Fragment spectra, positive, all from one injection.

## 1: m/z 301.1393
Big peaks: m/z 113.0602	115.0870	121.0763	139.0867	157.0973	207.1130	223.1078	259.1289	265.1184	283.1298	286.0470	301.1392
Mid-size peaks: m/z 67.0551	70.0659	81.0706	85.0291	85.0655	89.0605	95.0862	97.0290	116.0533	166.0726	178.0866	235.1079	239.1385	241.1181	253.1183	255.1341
Ion C13H21N2O6+, likely [M+H]+ of C13H20N2O6; structure open. tR 2.9 min.
Peak assignments: 301.1392 C13H21N2O6+ precursor | 283.1298 C13H19N2O5+ | 265.1184 C13H17N2O4+ | 259.1289 C11H19N2O5+ | 255.1341 C12H19N2O4+ | 253.1183 C12H17N2O4+ | 241.1181 C11H17N2O4+ | 235.1079 C12H15N2O3+ | 223.1078 C11H15N2O3+ | 207.1130 C11H15N2O2+ | 178.0866 C10H12NO2+ | 157.0973 C7H13N2O2+ | 139.0867 C7H11N2O+ | 121.0763 C7H9N2+ | 115.0870 C5H11N2O+ | 113.0602 C6H9O2+ | 97.0290 C5H5O2+ | 95.0862 C7H11+ | 89.0605 C4H9O2+ | 85.0655 C5H9O+ | 85.0291 C4H5O2+ | 81.0706 C6H9+ | 70.0659 C4H8N+ | 67.0551 C5H7+

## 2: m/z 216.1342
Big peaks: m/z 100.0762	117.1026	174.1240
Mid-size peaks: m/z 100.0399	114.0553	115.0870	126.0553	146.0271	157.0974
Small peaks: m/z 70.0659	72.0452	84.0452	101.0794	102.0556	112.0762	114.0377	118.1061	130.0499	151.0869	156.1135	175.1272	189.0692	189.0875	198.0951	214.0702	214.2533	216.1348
Ion C9H18N3O3+, likely [M+H]+ of C9H17N3O3; structure open. Likely class: Carboxylic acids and derivatives. tR 3.0 min.
Possible structures for C9H17N3O3 [M+H]+ (probability): 2-acetamido-N-(3-acetamidopropyl)acetamide, CC(=O)NCCCNC(=O)CNC(C)=O 22% | not listed 78%
Peak assignments: 216.1348 C9H18N3O3+ precursor | 174.1240 C7H16N3O2+ | 157.0974 C7H13N2O2+ | 156.1135 C7H14N3O+ | 126.0553 C6H8NO2+ | 117.1026 C5H13N2O+ | 115.0870 C5H11N2O+ | 114.0553 C5H8NO2+ | 112.0762 C6H10NO+ | 102.0556 C4H8NO2+ | 100.0762 C5H10NO+ | 100.0399 C4H6NO2+ | 70.0659 C4H8N+

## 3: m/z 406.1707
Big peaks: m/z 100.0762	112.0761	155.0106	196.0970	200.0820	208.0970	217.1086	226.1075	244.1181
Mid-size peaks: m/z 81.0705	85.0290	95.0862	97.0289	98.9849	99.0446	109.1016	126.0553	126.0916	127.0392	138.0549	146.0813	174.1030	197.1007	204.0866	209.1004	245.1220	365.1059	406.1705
Ion formula C17H28NO10+; adduct and structure open. tR 3.0 min.
Peak assignments: 406.1705 C17H28NO10+ precursor | 244.1181 C11H18NO5+ | 226.1075 C11H16NO4+ | 217.1086 C10H17O5+ | 208.0970 C11H14NO3+ | 204.0866 C8H14NO5+ | 196.0970 C10H14NO3+ | 146.0813 C6H12NO3+ | 138.0549 C7H8NO2+ | 127.0392 C6H7O3+ | 126.0916 C7H12NO+ | 126.0553 C6H8NO2+ | 112.0761 C6H10NO+ | 109.1016 C8H13+ | 100.0762 C5H10NO+ | 99.0446 C5H7O2+ | 97.0289 C5H5O2+ | 95.0862 C7H11+ | 85.0290 C4H5O2+ | 81.0705 C6H9+

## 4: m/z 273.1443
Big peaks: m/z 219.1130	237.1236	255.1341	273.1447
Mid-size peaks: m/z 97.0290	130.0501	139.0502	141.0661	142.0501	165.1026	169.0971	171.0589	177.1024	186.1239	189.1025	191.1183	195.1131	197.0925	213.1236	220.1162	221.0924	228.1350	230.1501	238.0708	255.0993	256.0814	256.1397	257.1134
Ion C12H21N2O5+, likely [M+H]+ of C12H20N2O5; structure open. tR 3.0 min.
Peak assignments: 273.1447 C12H21N2O5+ precursor | 257.1134 C11H17N2O5+ | 255.1341 C12H19N2O4+ | 237.1236 C12H17N2O3+ | 221.0924 C11H13N2O3+ | 219.1130 C12H15N2O2+ | 213.1236 C10H17N2O3+ | 197.0925 C9H13N2O3+ | 195.1131 C10H15N2O2+ | 191.1183 C11H15N2O+ | 189.1025 C11H13N2O+ | 177.1024 C10H13N2O+ | 169.0971 C8H13N2O2+ | 165.1026 C9H13N2O+ | 142.0501 C6H8NO3+ | 141.0661 C6H9N2O2+ | 139.0502 C6H7N2O2+ | 130.0501 C5H8NO3+ | 97.0290 C5H5O2+

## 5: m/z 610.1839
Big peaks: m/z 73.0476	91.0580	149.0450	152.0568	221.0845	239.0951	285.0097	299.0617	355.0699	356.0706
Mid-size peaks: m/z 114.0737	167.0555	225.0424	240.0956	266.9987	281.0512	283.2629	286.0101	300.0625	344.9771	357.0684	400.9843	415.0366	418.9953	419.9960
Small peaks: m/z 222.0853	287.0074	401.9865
No confident match or formula. tR 3.4 min.

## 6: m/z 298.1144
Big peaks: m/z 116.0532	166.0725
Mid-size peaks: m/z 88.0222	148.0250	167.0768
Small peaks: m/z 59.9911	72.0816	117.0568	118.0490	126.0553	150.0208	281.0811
Ion formula C11H16N5O5+; adduct and structure open. Likely class: Purine nucleosides. tR 3.0 min.
Peak assignments: 166.0725 C6H8N5O+

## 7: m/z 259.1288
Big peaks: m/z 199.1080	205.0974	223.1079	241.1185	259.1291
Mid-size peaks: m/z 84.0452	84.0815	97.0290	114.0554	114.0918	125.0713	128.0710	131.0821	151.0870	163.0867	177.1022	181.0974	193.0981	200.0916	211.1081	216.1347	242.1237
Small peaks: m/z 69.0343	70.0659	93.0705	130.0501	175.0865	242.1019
Ion C11H19N2O5+, likely [M+H]+ of C11H18N2O5; structure open. tR 3.2 min.
Peak assignments: 259.1291 C11H19N2O5+ precursor | 241.1185 C11H17N2O4+ | 223.1079 C11H15N2O3+ | 211.1081 C10H15N2O3+ | 205.0974 C11H13N2O2+ | 200.0916 C9H14NO4+ | 199.1080 C9H15N2O3+ | 193.0981 C10H13N2O2+ | 181.0974 C9H13N2O2+ | 177.1022 C10H13N2O+ | 175.0865 C10H11N2O+ | 163.0867 C9H11N2O+ | 151.0870 C8H11N2O+ | 131.0821 C5H11N2O2+ | 130.0501 C5H8NO3+ | 128.0710 C6H10NO2+ | 125.0713 C6H9N2O+ | 114.0918 C6H12NO+ | 114.0554 C5H8NO2+ | 97.0290 C5H5O2+ | 93.0705 C7H9+ | 84.0815 C5H10N+ | 84.0452 C4H6NO+ | 70.0659 C4H8N+ | 69.0343 C4H5O+

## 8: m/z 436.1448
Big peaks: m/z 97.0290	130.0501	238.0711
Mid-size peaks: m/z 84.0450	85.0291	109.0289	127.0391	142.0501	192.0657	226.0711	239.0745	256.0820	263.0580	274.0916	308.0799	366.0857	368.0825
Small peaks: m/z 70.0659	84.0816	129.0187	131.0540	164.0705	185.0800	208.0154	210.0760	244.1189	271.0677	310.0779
Ion formula C17H26NO12+; adduct and structure open. tR 3.0 min.
Peak assignments: 368.0825 C12H18NO12+ | 310.0779 C10H16NO10+ | 256.0820 C11H14NO6+ | 238.0711 C11H12NO5+ | 226.0711 C10H12NO5+ | 192.0657 C10H10NO3+ | 164.0705 C9H10NO2+ | 142.0501 C6H8NO3+ | 130.0501 C5H8NO3+ | 129.0187 C5H5O4+ | 127.0391 C6H7O3+ | 109.0289 C6H5O2+ | 97.0290 C5H5O2+ | 85.0291 C4H5O2+ | 84.0450 C4H6NO+

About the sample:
Source: Streptomyces nojiriensis
Mass spectrometer: Q Exactive HF
Preparation in this study: Culture extract analysed by LC-MS/MS on a Q Exactive HF; HPLC with UV detection at 310 and 420 nm; molecular networking on GNPS.
Genome: CP071139
Genotype: wild type
Strain: JCM 3382
Material: culture extract
Dataset: LC-MS/MS analaysis of Streptomyces nojiriensis JCM 3382 for secondary metabolite screening
Tags: Streptomyces nojiriensis JCM 3382, antibiotics, nojirimycin, biosynthetic gene cluster, secondary metabolism, comparative genomics
Accession: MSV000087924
